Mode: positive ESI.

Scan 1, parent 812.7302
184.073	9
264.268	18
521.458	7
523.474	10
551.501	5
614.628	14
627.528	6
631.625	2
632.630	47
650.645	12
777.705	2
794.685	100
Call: Not annotated. RT 9.1 min.

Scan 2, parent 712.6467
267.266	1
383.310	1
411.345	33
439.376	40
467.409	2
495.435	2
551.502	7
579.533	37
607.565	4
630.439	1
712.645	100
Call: Level 3: TG 40:0 | C43H82O6 | [M+NH4]+. RT 9.6 min.
Peak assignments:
- 411.345 C25H47O4+
- 439.376 C27H51O4+
- 551.502 C35H67O4+ (C8H19NO2 lost)
- 579.533 C37H71O4+ (C6H15NO2 lost)
- 607.565 C39H75O4+ (C4H11NO2 lost)
- 712.645 C43H86NO6+ precursor

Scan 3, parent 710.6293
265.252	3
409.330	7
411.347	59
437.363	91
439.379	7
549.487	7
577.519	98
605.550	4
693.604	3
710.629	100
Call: Lipid: TG 40:1 (C43H80O6, [M+NH4]+). RT 9.2 min.
Peak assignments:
- 409.330 C25H45O4+
- 411.347 C25H47O4+
- 437.363 C27H49O4+
- 439.379 C27H51O4+
- 549.487 C35H65O4+ (C8H19NO2 lost)
- 577.519 C37H69O4+ (C6H15NO2 lost)
- 710.629 C43H84NO6+ precursor

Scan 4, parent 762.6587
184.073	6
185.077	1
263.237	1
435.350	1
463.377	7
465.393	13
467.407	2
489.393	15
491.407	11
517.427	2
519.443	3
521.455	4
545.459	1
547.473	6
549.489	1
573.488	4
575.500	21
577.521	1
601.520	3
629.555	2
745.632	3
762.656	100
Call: Lipid: TG 44:3 (C47H84O6, [M+NH4]+). RT 9.4 min.
Peak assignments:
- 435.350 C27H47O4+
- 463.377 C29H51O4+
- 465.393 C29H53O4+
- 467.407 C29H55O4+
- 489.393 C31H53O4+
- 491.407 C31H55O4+
- 517.427 C33H57O4+
- 519.443 C33H59O4+
- 521.455 C33H61O4+
- 545.459 C35H61O4+
- 547.473 C35H63O4+
- 549.489 C35H65O4+
- 573.488 C37H65O4+ (C10H23NO2 lost)
- 575.500 C37H67O4+ (C10H21NO2 lost)
- 577.521 C37H69O4+ (C10H19NO2 lost)
- 601.520 C39H69O4+ (C8H19NO2 lost)
- 745.632 C47H85O6+ (NH3 lost)
- 762.656 C47H88NO6+ precursor

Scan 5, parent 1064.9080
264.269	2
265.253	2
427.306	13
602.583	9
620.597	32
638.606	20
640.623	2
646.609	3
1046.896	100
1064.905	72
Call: Likely formula C64H121NO10 ([M+H]+, ion C64H122NO10+). Likely class: Sphingolipids. RT 9.7 min.
Peak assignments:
- 427.306 C24H43O6+
- 602.583 C40H76NO2+
- 620.597 C40H78NO3+
- 638.606 C40H80NO4+
- 1046.896 C64H120NO9+ (H2O lost)
- 1064.905 C64H122NO10+ precursor
Possible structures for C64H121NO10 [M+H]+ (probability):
- CCCCCCC=CCCCCCCCCCC(=O)OC1C(OCC(NC(=O)C(O)CCCCCCCCCCCCCCCCCCCC)C(O)C=CCCCCCCCCCCCCC)OC(CO)C(O)C1O 0.29
- other 0.71

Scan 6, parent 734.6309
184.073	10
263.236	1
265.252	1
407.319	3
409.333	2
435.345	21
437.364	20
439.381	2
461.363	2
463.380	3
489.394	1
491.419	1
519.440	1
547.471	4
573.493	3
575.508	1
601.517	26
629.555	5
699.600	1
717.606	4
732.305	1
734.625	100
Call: The ion is best explained as C45H84NO6+. RT 9.0 min.
Peak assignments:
- 184.073 C9H12O4+•
- 263.236 C18H31O+
- 409.333 C25H45O4+
- 435.345 C27H47O4+
- 437.364 C27H49O4+
- 461.363 C29H49O4+
- 463.380 C29H51O4+
- 489.394 C31H53O4+
- 547.471 C35H63O4+ (C10H21NO2 lost)
- 601.517 C39H69O4+ (C6H15NO2 lost)
- 717.606 C45H81O6+ (NH3 lost)
- 734.625 C45H84NO6+ precursor

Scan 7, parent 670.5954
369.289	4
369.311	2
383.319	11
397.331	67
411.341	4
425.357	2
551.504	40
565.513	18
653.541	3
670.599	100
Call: Likely formula C40H76O6 ([M+NH4]+, ion C40H80NO6+). Likely class: Glycerolipids. RT 9.1 min.
Peak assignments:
- 397.331 C24H45O4+
- 551.504 C35H67O4+ (C5H13NO2 lost)
- 670.599 C40H80NO6+ precursor

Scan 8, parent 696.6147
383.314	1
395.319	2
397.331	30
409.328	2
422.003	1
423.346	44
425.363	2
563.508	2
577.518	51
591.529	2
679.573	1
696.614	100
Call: Likely formula C42H78O6 ([M+NH4]+, ion C42H82NO6+). Likely class: Glycerolipids. RT 9.1 min.
Peak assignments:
- 397.331 C24H45O4+
- 423.346 C26H47O4+
- 577.518 C37H69O4+ (C5H13NO2 lost)
- 696.614 C42H82NO6+ precursor

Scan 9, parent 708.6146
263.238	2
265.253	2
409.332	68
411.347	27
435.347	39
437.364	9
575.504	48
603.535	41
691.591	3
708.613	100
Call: Level 3: TG 40:2 | C43H78O6 | [M+NH4]+. RT 8.9 min.
Peak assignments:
- 409.332 C25H45O4+
- 411.347 C25H47O4+
- 435.347 C27H47O4+
- 437.364 C27H49O4+
- 575.504 C37H67O4+ (C6H15NO2 lost)
- 603.535 C39H71O4+ (C4H11NO2 lost)
- 691.591 C43H79O6+ (NH3 lost)
- 708.613 C43H82NO6+ precursor

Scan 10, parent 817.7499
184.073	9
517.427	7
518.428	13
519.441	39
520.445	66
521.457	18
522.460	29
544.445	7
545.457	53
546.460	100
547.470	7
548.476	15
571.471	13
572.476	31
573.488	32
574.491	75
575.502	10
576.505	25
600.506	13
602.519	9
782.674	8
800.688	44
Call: Not annotated. RT 9.7 min.

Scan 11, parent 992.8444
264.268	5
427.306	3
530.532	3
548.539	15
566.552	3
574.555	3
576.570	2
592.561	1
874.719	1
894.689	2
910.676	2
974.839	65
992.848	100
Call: Likely formula C60H113NO9 ([M+H]+, ion C60H114NO9+). Likely class: Sphingolipids. RT 9.4 min.
Peak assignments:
- 264.268 C18H34N+
- 548.539 C36H70NO2+
- 566.552 C36H72NO3+
- 574.555 C38H72NO2+
- 974.839 C60H112NO8+ (H2O lost)
- 992.848 C60H114NO9+ precursor
Possible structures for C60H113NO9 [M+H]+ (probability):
- CCCCCCCCC=CCCCCCCCC(=O)OCC1OC(OCC(NC(=O)CCCCCCCCCCCCCCCCC)C(O)C=CCCCCCCCCCCCCC)C(O)C(O)C1O (in silico) 0.09
- CCCCCCC=CCCCCCCCCCC(=O)OC1C(OCC(NC(=O)CCCCCCCCCCCCCCCCC)C(O)C=CCCCCCCCCCCCCC)OC(CO)C(O)C1O (in silico) 0.06
- other 0.85

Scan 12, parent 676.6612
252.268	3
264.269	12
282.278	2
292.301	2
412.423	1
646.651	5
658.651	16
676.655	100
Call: Cer 18:1;O2/26:1, C44H85NO3, [M+H]+; ceramide by its class-specific fragments. RT 8.7 min.
Peak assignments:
- 252.268 C17H34N+
- 264.269 C18H34N+
- 282.278 C18H36NO+
- 292.301 C20H38N+
- 646.651 C43H84NO2+ (CH2O lost)
- 658.651 C44H84NO2+ (H2O lost)
- 676.655 C44H86NO3+ precursor

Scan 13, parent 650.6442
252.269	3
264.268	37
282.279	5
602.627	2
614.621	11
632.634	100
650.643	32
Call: Cer 18:1;O2/24:0, C42H83NO3, [M+H]+; ceramide by its class-specific fragments. Double-bond positions are not determined. RT 9.0 min.
Peak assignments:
- 264.268 C18H34N+
- 282.279 C18H36NO+
- 614.621 C42H80NO+ (2 H2O lost)
- 632.634 C42H82NO2+ (H2O lost)
- 650.643 C42H84NO3+ precursor

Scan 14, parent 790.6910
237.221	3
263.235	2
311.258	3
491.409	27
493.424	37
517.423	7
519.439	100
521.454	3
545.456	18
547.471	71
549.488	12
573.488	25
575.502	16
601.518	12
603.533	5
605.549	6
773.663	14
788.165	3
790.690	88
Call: Lipid: TG 46:3 (C49H88O6, [M+NH4]+). RT 9.6 min.
Peak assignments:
- 491.409 C31H55O4+
- 493.424 C31H57O4+
- 517.423 C33H57O4+
- 519.439 C33H59O4+
- 545.456 C35H61O4+
- 547.471 C35H63O4+
- 549.488 C35H65O4+
- 573.488 C37H65O4+
- 575.502 C37H67O4+
- 601.518 C39H69O4+ (C10H23NO2 lost)
- 603.533 C39H71O4+ (C10H21NO2 lost)
- 605.549 C39H73O4+ (C10H19NO2 lost)
- 773.663 C49H89O6+ (NH3 lost)
- 790.690 C49H92NO6+ precursor

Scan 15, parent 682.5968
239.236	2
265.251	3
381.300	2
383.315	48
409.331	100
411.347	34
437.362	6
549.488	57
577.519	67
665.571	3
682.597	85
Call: Level 3: TG 38:1 | C41H76O6 | [M+NH4]+. RT 8.8 min.
Peak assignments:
- 383.315 C23H43O4+
- 409.331 C25H45O4+
- 411.347 C25H47O4+
- 437.362 C27H49O4+
- 549.488 C35H65O4+ (C6H15NO2 lost)
- 577.519 C37H69O4+ (C4H11NO2 lost)
- 682.597 C41H80NO6+ precursor

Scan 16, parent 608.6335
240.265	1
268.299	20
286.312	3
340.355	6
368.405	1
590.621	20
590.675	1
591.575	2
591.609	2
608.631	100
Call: Likely formula C40H81NO2 ([M+H]+, ion C40H82NO2+). Likely class: Fatty Acyls. RT 9.0 min.
Peak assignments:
- 268.299 C18H38N+
- 340.355 C22H46NO+
- 590.621 C40H80NO+ (H2O lost)
- 591.609 C40H79O2+ (NH3 lost)
- 608.631 C40H82NO2+ precursor
Possible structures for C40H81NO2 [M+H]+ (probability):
- N-[(2S,3R)-3-hydroxyoctadecan-2-yl]docosanamide, CCCCCCCCCCCCCCCCCCCCCC(=O)NC(C)C(O)CCCCCCCCCCCCCCC 0.30
- CCCCCCCCCCCCCCCCCCCCCC(=O)NC(CO)CCCCCCCCCCCCCCCC (in silico) 0.05
- other 0.65

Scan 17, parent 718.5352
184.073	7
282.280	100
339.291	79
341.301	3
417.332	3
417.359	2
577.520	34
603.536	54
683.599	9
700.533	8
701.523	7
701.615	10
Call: Composition C39H77NO8P+; not identified further. Likely class: Glycerophospholipids. RT 8.8 min.
Peak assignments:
- 184.073 C5H15NO4P+
- 282.280 C18H36NO+
- 339.291 C21H39O3+
- 577.520 C37H69O4+ (C2H8NO4P lost)

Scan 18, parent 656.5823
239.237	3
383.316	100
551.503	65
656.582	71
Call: Likely formula C39H74O6 ([M+NH4]+, ion C39H78NO6+). Likely class: Glycerolipids. RT 8.8 min.
Peak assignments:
- 383.316 C23H43O4+
- 551.503 C35H67O4+ (C4H11NO2 lost)
- 656.582 C39H78NO6+ precursor

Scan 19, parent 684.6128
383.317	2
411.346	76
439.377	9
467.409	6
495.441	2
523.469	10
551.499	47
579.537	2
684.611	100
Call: triacylglycerol; TG 38:0; C41H78O6; [M+NH4]+. Sum composition; the individual chains are not resolved. RT 9.1 min.
Peak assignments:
- 411.346 C25H47O4+
- 439.377 C27H51O4+
- 467.409 C29H55O4+
- 523.469 C33H63O4+ (C8H19NO2 lost)
- 551.499 C35H67O4+ (C6H15NO2 lost)
- 684.611 C41H82NO6+ precursor

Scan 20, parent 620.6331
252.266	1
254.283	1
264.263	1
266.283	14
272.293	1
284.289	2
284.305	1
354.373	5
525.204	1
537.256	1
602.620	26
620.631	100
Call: Composition C41H82NO2+; not identified further. Likely class: Sphingolipids. RT 8.9 min.
Peak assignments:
- 254.283 C17H36N+
- 266.283 C18H36N+
- 272.293 C17H38NO+
- 354.373 C23H48NO+
- 602.620 C41H80NO+ (H2O lost)
- 620.631 C41H82NO2+ precursor

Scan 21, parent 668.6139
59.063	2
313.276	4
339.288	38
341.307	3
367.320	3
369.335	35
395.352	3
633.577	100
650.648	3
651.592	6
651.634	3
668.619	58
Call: Likely formula C41H78O5 ([M+NH4]+, ion C41H82NO5+). Likely class: Glycerolipids. RT 8.9 min.
Peak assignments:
- 339.288 C21H39O3+
- 369.335 C23H45O3+
- 633.577 C41H77O4+ (H2O + NH3 lost)
- 651.592 C41H79O5+ (NH3 lost)
- 668.619 C41H82NO5+ precursor

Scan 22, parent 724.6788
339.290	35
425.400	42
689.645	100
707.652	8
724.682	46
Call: Likely formula C45H86O5 ([M+NH4]+, ion C45H90NO5+). Likely class: Glycerolipids. RT 9.7 min.
Peak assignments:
- 339.290 C21H39O3+
- 425.400 C27H53O3+
- 689.645 C45H85O4+ (H2O + NH3 lost)
- 707.652 C45H87O5+ (NH3 lost)
- 724.682 C45H90NO5+ precursor

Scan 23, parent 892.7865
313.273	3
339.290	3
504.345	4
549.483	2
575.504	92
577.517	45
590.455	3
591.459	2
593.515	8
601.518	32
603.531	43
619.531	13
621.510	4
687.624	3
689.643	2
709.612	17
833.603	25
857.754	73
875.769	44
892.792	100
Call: Likely formula C55H102O7 ([M+NH4]+, ion C55H106NO7+). RT 9.3 min.
Peak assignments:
- 575.504 C37H67O4+
- 577.517 C37H69O4+
- 593.515 C37H69O5+
- 603.531 C39H71O4+
- 619.531 C39H71O5+
- 621.510 C38H69O6+
- 857.754 C55H101O6+ (H2O + NH3 lost)
- 875.769 C55H103O7+ (NH3 lost)
- 892.792 C55H106NO7+ precursor

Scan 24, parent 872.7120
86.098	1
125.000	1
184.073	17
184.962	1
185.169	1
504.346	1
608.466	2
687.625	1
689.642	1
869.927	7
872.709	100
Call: phosphatidylcholine; PC 42:1; C50H98NO8P; [M+H]+. RT 9.1 min.
Peak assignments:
- 125.000 C2H6O4P+
- 184.073 C5H15NO4P+
- 608.466 C32H67NO7P+
- 872.709 C50H99NO8P+ precursor

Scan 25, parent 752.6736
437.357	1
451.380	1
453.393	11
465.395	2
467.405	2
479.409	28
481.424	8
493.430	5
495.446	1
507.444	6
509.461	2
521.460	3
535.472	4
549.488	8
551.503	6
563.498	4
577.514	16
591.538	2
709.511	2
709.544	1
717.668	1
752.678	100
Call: [M+NH4]+ of TG 43:1, C46H86O6 (rule-based lipid annotation). RT 9.7 min.
Peak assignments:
- 451.380 C28H51O4+
- 453.393 C28H53O4+
- 465.395 C29H53O4+
- 467.405 C29H55O4+
- 479.409 C30H55O4+
- 481.424 C30H57O4+
- 507.444 C32H59O4+
- 521.460 C33H61O4+
- 535.472 C34H63O4+
- 549.488 C35H65O4+
- 551.503 C35H67O4+
- 577.514 C37H69O4+ (C9H21NO2 lost)
- 591.538 C38H71O4+ (C8H19NO2 lost)
- 752.678 C46H90NO6+ precursor

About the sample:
Organism or sample type: Mus musculus
Study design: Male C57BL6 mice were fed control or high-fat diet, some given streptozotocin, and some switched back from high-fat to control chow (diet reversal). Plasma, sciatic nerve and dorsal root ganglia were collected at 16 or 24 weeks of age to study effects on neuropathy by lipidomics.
Sample metadata: material: sciatic nerve; treatment: control diet; strain: C57BL/6; time: 24 weeks of age
Title: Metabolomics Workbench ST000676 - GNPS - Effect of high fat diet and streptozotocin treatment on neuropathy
